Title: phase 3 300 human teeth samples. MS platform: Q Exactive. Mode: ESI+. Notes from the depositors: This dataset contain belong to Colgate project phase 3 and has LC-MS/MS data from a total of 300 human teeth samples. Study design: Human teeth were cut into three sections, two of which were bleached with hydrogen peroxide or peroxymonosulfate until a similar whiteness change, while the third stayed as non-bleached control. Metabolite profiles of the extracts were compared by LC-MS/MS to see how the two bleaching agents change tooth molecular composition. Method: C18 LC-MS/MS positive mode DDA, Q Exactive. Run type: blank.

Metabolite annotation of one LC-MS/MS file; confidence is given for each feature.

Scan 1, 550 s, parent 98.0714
large: 81.045 [C4H5N2+ (loss of NH3)]; 98.071 [C4H8N3+ (precursor)]; 57.045 [C2H5N2+ (loss of C2H3N)]; 54.034 [C3H4N+ (loss of CH4N2)] | small: 82.048; 82.065; 71.061; 56.050
Annotation: Ion formula C4H8N3+; adduct and structure open.

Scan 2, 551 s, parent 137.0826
large: 96.056 [C4H6N3+ (loss of C2H3N)]; 137.083 [C6H9N4+ (precursor)]; 56.050 [C3H6N+ (loss of C3H3N3)]; 55.042; 55.030 [C2H3N2+ (loss of C4H6N2)] | small: 95.060 [C5H7N2+ (loss of CH2N2)]; 110.071 [C5H8N3+ (loss of HCN)]; 121.076; 83.060 [C4H7N2+ (loss of C2H2N2)]; 97.076 [C5H9N2+ (loss of CN2)]; 54.034 [C3H4N+ (loss of C3H5N3)]; 109.076; 79.029 [C4H3N2+ (loss of C2H6N2)]; 69.045 [C3H5N2+ (loss of C3H4N2)]; 120.056 [C6H6N3+ (loss of NH3)]
Annotation: Ion formula C6H9N4+; adduct and structure open.

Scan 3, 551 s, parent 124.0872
large: 124.087 [C6H10N3+ (precursor)] | small: 83.061 [C4H7N2+ (loss of C2H3N)]; 107.060 [C6H7N2+ (loss of NH3)]; 81.045 [C4H5N2+ (loss of C2H5N)]; 84.081 [C5H10N+ (loss of CN2)]; 84.064; 63.092
Annotation: Ion formula C6H10N3+; adduct and structure open.

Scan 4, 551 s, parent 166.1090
large: 125.083 [C5H9N4+ (loss of C2H3N)]; 124.087 [C6H10N3+ (loss of CH2N2)]; 166.109 [C7H12N5+ (precursor)] | small: 149.083 [C7H9N4+ (loss of NH3)]; 83.024; 148.087; 83.061 [C4H7N2+ (loss of C3H5N3)]; 122.072 [C6H8N3+ (loss of CH4N2)]; 67.029; 109.076; 107.061; 150.102; 112.087; 124.051; 84.056; 55.900; 66.909
Annotation: Ion formula C7H12N5+; adduct and structure open.

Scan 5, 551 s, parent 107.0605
large: 66.034 [C4H4N+ (loss of C2H3N)]; 107.061 [C6H7N2+ (precursor)] | small: 67.029 [C3H3N2+ (loss of C3H4)]; 80.050 [C5H6N+ (loss of HCN)]; 85.076
Annotation: Ion formula C6H7N2+; adduct and structure open.

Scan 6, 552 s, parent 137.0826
large: 98.071 [C4H8N3+ (loss of C2HN)]; 122.072; 56.050 [C3H6N+ (loss of C3H3N3)]; 98.048; 81.045 [C4H5N2+ (loss of C2H4N2)] | small: 58.029; 97.076 [C5H9N2+ (loss of CN2)]; 57.045 [C2H5N2+ (loss of C4H4N2)]; 99.055; 121.077; 57.021; 95.061 [C5H7N2+ (loss of CH2N2)]; 82.065 [C5H8N+ (loss of CHN3)]; 80.050 [C5H6N+ (loss of CH3N3)]; 96.056 [C4H6N3+ (loss of C2H3N)]; 83.060; 111.092; 70.065
Annotation: Ion formula C6H9N4+; adduct and structure open.

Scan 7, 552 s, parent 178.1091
large: 137.083 [C6H9N4+ (loss of C2H3N)]; 178.109 [C8H12N5+ (precursor)]; 161.083 [C8H9N4+ (loss of NH3)]; 95.061 [C5H7N2+ (loss of C3H5N3)] | small: 136.087 [C7H10N3+ (loss of CH2N2)]; 96.056 [C4H6N3+ (loss of C4H6N2)]; 110.072 [C5H8N3+ (loss of C3H4N2)]; 120.056 [C6H6N3+ (loss of C2H6N2)]; 56.014; 59.061 [C2H7N2+]; 97.040; 124.087 [C6H10N3+ (loss of C2H2N2)]; 68.050 [C4H6N+]; 97.076 [C5H9N2+ (loss of C3H3N3)]; 69.045 [C3H5N2+]; 50.961; 54.034
Annotation: Ion formula C8H12N5+; adduct and structure open.

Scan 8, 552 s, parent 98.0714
large: 98.071 [C4H8N3+ (precursor)]; 81.045 [C4H5N2+ (loss of NH3)]; 57.045 [C2H5N2+ (loss of C2H3N)]; 54.034 [C3H4N+ (loss of CH4N2)] | small: 82.048; 82.065; 71.061; 59.061
Annotation: Ion formula C4H8N3+; adduct and structure open.
